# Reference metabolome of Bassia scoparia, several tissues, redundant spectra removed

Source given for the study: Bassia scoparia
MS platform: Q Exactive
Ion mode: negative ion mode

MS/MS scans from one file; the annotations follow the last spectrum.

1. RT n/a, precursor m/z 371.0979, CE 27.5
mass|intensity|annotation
59.014|17|C2H3O2-
71.014|17|C3H3O2-
72.993|5|C2HO3-
75.009|17|C2H3O3-
85.030|20|C4H5O2-
87.009|7|C3H3O3-
89.024|5|C3H5O3-
95.014|5|C5H3O2-
99.009|10|C4H3O3-
113.024|24|C5H5O3-
121.029|100|C7H5O2-
122.033|5|
231.051|6|C9H11O7-
249.061|75|C9H13O8-
250.064|5|
371.098|65|C16H19O10- (precursor)
2. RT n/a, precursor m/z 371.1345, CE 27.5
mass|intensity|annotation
57.034|8|C3H5O-
59.014|34|C2H3O2-
71.014|21|C3H3O2-
75.009|4|C2H3O3-
85.029|39|C4H5O2-
87.009|11|C3H3O3-
89.024|21|C3H5O3-
96.960|5|
99.009|5|C4H3O3-
101.024|9|C4H5O3-
113.024|12|C5H5O3-
119.035|7|C4H7O4-
121.029|23|C7H5O2-
129.019|16|C5H5O4-
135.045|19|C8H7O2-
161.024|7|C9H5O3-
179.035|10|C9H7O4-
191.071|6|C11H11O3-
209.066|100|C7H13O7-
210.070|5|
249.061|6|C9H13O8-
3. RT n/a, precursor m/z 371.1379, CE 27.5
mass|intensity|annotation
59.014|5|C2H3O2-
79.957|4|
96.960|83|HO4S-
241.002|4|C6H9O8S-
371.138|100|C14H27O9S- (precursor)
4. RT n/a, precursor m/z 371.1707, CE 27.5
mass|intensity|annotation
59.014|84|C2H3O2-
71.014|7|C3H3O2-
85.029|5|C4H5O2-
89.024|5|C3H5O3-
96.960|4|
101.024|4|C4H5O3-
135.009|5|
163.113|5|C11H15O-
166.027|13|
167.035|12|
207.102|15|C12H15O3-
371.171|100|C18H27O8- (precursor)
5. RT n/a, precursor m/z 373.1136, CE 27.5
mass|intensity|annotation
59.014|18|C2H3O2-
71.014|14|C3H3O2-
72.993|6|C2HO3-
89.024|7|C3H5O3-
96.960|10|
101.024|8|C4H5O3-
108.022|32|C6H4O2-•
109.029|15|C6H5O2-
122.037|7|
123.045|19|C7H7O2-
124.017|7|
130.087|6|
134.037|8|
137.061|6|C8H9O2-
150.032|37|C8H6O3-•
165.019|32|C8H5O4-
165.055|10|C9H9O3-
166.027|11|C8H6O4-•
178.027|32|C9H6O4-•
181.050|30|C9H9O4-
193.050|100|C10H9O4-
211.061|23|
241.119|8|
328.079|9|
343.103|80|
344.106|8|
355.105|19|C16H19O9- (loss of H2O)
373.116|50|C16H21O10- (precursor)
6. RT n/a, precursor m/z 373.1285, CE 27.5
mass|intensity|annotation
59.014|8|C2H3O2-
109.029|13|C6H5O2-
121.029|17|C7H5O2-
146.037|10|C9H6O2-•
147.045|40|C9H7O2-
148.053|7|
150.032|6|
159.045|14|C10H7O2-
160.053|14|C10H8O2-•
161.061|13|C10H9O2-
163.040|5|C9H7O3-
164.048|4|
175.076|12|C11H11O2-
177.056|4|C10H9O3-
268.073|8|
269.081|5|
283.097|14|C17H15O4- (loss of C3H6O3)
284.105|23|
299.128|9|
329.139|100|C19H21O5- (loss of CO2)
330.143|11|
373.130|27|C20H21O7- (precursor)
7. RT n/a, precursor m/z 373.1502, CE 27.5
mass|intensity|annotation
55.019|4|C3H3O-
57.034|6|C3H5O-
59.014|100|C2H3O2-
71.014|57|C3H3O2-
73.029|19|C3H5O2-
79.957|7|
83.014|12|C4H3O2-
85.029|30|C4H5O2-
87.009|15|C3H3O3-
87.045|6|C4H7O2-
89.024|19|C3H5O3-
96.960|92|
99.009|7|C4H3O3-
101.024|40|C4H5O3-
111.045|29|C6H7O2-
113.024|23|C5H5O3-
118.981|4|
119.035|8|C4H7O4-
129.019|6|C5H5O4-
159.029|5|C6H7O5-
161.045|15|C6H9O5-
167.108|11|C10H15O2-
209.066|5|
239.127|4|
241.002|13|
329.161|12|C16H25O7- (loss of CO2)
373.150|69|C17H25O9- (precursor)
8. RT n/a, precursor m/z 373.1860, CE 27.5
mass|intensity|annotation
59.014|100|C2H3O2-
71.014|52|C3H3O2-
83.014|4|C4H3O2-
85.029|11|C4H5O2-
89.024|59|C3H5O3-
95.014|4|C5H3O2-
101.024|39|C4H5O3-
113.024|21|C5H5O3-
119.035|31|C4H7O4-
152.072|5|
179.056|4|
193.123|8|C12H17O2-
313.108|7|
373.186|46|C18H29O8- (precursor)
9. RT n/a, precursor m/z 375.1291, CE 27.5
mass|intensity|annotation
59.014|100|C2H3O2-
61.988|20|
71.014|53|C3H3O2-
72.993|5|C2HO3-
79.957|6|
85.029|16|C4H5O2-
87.009|6|C3H3O3-
88.988|5|C2HO4-
89.024|72|C3H5O3-
95.952|5|
96.960|30|
101.024|29|C4H5O3-
113.024|20|C5H5O3-
119.035|28|C4H7O4-
131.034|4|C5H7O4-
137.024|5|C7H5O3-
138.056|9|
139.059|8|
139.076|6|C8H11O2-
143.035|6|C6H7O4-
161.045|8|
177.018|7|
179.056|47|C6H11O6-
183.066|7|C9H11O4-
209.066|9|
210.071|4|
217.003|6|
375.129|17|C16H23O10- (precursor)
10. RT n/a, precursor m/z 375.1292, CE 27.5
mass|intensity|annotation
59.014|100|C2H3O2-
61.988|16|
71.014|62|C3H3O2-
72.993|6|C2HO3-
79.957|9|
85.029|21|C4H5O2-
87.009|7|C3H3O3-
88.988|6|C2HO4-
89.024|83|C3H5O3-
95.952|7|
96.960|51|
98.956|11|
101.024|34|C4H5O3-
113.024|24|C5H5O3-
119.035|30|C4H7O4-
123.033|6|
129.020|8|C5H5O4-
138.056|22|
139.059|16|
143.035|6|C6H7O4-
161.045|13|C6H9O5-
174.992|7|
177.018|8|
179.056|47|C6H11O6-
183.066|10|C9H11O4-
209.066|10|
217.003|16|
256.997|14|
11. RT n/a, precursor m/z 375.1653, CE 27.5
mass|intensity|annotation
59.014|100|C2H3O2-
71.014|53|C3H3O2-
85.029|12|C4H5O2-
89.024|56|C3H5O3-
95.050|6|
96.960|5|
101.024|29|C4H5O3-
107.050|8|
113.024|18|C5H5O3-
115.076|5|
119.035|29|C4H7O4-
139.113|4|
151.113|50|C10H15O-
177.092|8|
179.056|5|
185.118|4|
193.123|5|
195.102|99|C11H15O3-
196.106|6|
213.113|16|
375.164|4|C17H27O9- (precursor)
12. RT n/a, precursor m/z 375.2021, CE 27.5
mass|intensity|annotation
59.014|42|C2H3O2-
71.014|22|C3H3O2-
85.029|5|C4H5O2-
89.024|19|C3H5O3-
95.014|2|C5H3O2-
101.024|13|C4H5O3-
113.024|8|C5H5O3-
119.035|6|C4H7O4-
195.139|9|C12H19O2-
213.149|4|C12H21O3-
375.202|100|C18H31O8- (precursor)
13. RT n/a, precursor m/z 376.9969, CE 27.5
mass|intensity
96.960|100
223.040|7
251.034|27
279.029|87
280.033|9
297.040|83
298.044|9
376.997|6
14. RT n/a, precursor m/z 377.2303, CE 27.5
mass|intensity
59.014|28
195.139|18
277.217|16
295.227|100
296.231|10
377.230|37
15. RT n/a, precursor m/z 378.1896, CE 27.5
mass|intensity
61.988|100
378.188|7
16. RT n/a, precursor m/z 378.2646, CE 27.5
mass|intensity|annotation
61.988|34|
72.045|7|C3H6NO-
74.025|100|C2H4NO2-
78.959|4|
290.249|5|C19H32NO- (loss of C3H4O3)
297.243|4|C18H33O3- (loss of C4H3NO)
316.228|14|C20H30NO2- (loss of C2H6O2)
334.238|60|C20H32NO3- (loss of C2H4O)
335.241|7|
378.265|27|C22H36NO4- (precursor)
17. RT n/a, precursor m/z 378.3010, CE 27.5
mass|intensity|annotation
116.072|100|C5H10NO2-
378.301|66|C23H40NO3- (precursor)
18. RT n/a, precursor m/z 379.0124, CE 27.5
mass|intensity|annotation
110.001|5|
165.990|7|
212.047|5|
214.027|4|
284.032|61|C15H8O6-•
285.038|6|
299.056|100|C16H11O6- (loss of SO3)
300.059|10|
19. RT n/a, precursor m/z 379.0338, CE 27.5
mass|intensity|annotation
96.960|100|HO4S-
137.024|5|C7H5O3-
138.971|7|C2H3O5S-
241.002|36|C6H9O8S-
379.034|48|C13H15O11S- (precursor)
20. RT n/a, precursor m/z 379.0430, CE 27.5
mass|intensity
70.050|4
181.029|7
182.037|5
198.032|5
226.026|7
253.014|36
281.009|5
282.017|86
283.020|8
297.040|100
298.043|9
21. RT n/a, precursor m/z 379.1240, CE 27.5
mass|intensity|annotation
59.014|83|C2H3O2-
71.014|36|C3H3O2-
73.029|28|C3H5O2-
79.957|5|
83.014|9|C4H3O2-
85.029|8|C4H5O2-
85.066|14|C5H9O-
87.009|4|C3H3O3-
89.024|14|C3H5O3-
96.960|56|
98.956|6|
101.024|29|C4H5O3-
113.025|9|C5H5O3-
113.061|7|C6H9O2-
119.035|9|C4H7O4-
131.071|55|C6H11O3-
155.108|8|C9H15O2-
199.098|18|C10H15O4-
241.002|34|
247.118|5|
293.124|11|C12H21O8- (loss of C3H2O3)
335.134|100|C14H23O9- (loss of CO2)
336.137|9|
22. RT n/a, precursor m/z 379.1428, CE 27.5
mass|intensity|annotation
79.957|7|
96.960|100|HO4S-
379.143|48|C16H27O8S- (precursor)

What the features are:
1 (371.0979): [M-H]- of 6-(3-benzoyloxy-2-hydroxypropoxy)-3,4,5-trihydroxyoxane-2-carboxylic acid (C16H20O10); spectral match. C1(O)C(O)C(OCC(O)COC(=O)c2ccccc2)OC(C(=O)O)C1O Stereochemistry is not determined.
2 (371.1345): C17H23O9-; most likely C17H24O9 as [M-H]-. No structure assigned.
Candidates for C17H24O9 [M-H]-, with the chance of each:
- Syringin, COc1cc(C=CCO)cc(OC)c1OC1OC(CO)C(O)C(O)C1O (20%)
- none of these (80%)
3 (371.1379): C14H27O9S-; most likely C14H28O9S as [M-H]-. No structure assigned. Estimated probability 0.98.
4 (371.1707): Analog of 12:4+3O fatty acyl hexoside (O=C(O)CC1CCC(=O)C1CC=CCCOC1OC(CO)C(O)C(O)C1O); mass difference -15.9949, -O. So [M-H]- of C18H28O8. Suggests one oxygen fewer (a deoxy form). The link is tentative.
5 (373.1136): C16H21O10-; most likely C16H22O10 as [M-H]-. No structure assigned.
Candidates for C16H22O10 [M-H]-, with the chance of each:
- COc1cc(C(=O)C(CO)OC2OC(CO)C(O)C(O)C2O)ccc1O (in silico) (18%)
- none of these (82%)
6 (373.1285): C20H21O7-; most likely C20H22O7 as [M-H]-. No structure assigned.
Candidates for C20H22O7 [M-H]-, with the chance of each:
- lariciresinoic acid, COc1cc(CC2COC(c3ccc(O)c(OC)c3)C2C(=O)O)ccc1O (14%)
- isohydroxymatairesinol, COc1cc(CC2C(=O)OC(c3ccc(O)c(OC)c3)C2CO)ccc1O (5%)
- none of these (81%)
7 (373.1502): C17H25O9-; most likely C17H26O9 as [M-H]-. No structure assigned. Estimated probability 0.96.
8 (373.1860): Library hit: 2-[2-[(Z)-pent-2-enyl]-3-[3,4,5-trihydroxy-6-(hydroxymethyl)oxan-2-yl]oxycyclopentyl]acetic acid; C18H30O8; [M-H]-; CCC=CCC1C(CC(=O)O)CCC1OC1OC(CO)C(O)C(O)C1O. No standard was run, so an isomer is possible.
9 (375.1291): The ion is C16H23O10-.
10 (375.1292): The ion is C16H23O10-.
11 (375.1653): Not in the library, but it fragments like 12:4+3O fatty acyl hexoside (O=C(O)CC1CCC(=O)C1CC=CCCOC1OC(CO)C(O)C(O)C1O) offset by -12.0000 = -C. So [M-H]- of C17H28O9. The link is tentative.
12 (375.2021): C18H31O8-; most likely C18H32O8 as [M-H]-. No structure assigned.
Candidates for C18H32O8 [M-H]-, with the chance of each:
- O=C(O)CCCCCCCC=CCCOC1OC(CO)C(O)C(O)C1O (25%)
- none of these (75%)
13 (376.9969): Unknown.
14 (377.2303): Unassigned.
15 (378.1896): Unassigned.
16 (378.2646): The ion is C22H36NO4-. Class: Carboxylic acids and derivatives. Estimated probability 1.00.
17 (378.3010): The ion is C23H40NO3-.
18 (379.0124): C16H11O9S-; most likely C16H12O9S as [M-H]-. No structure assigned. Class: Flavonoids. Estimated probability 0.99.
Candidates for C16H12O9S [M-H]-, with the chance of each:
- COc1cc(O)c2c(=O)cc(-c3ccccc3O)oc2c1OS(=O)(=O)O (in silico) (12%)
- COc1cc(O)c2c(=O)cc(-c3ccccc3OS(=O)(=O)O)oc2c1O (in silico) (3%)
- none of these (85%)
19 (379.0338): C13H15O11S-; most likely C13H16O11S as [M-H]-. No structure assigned. Estimated probability 0.99.
20 (379.0430): Unassigned.
21 (379.1240): C15H23O11-; most likely C15H24O11 as [M-H]-. No structure assigned.
22 (379.1428): The ion is C16H27O8S-. Estimated probability 0.99.
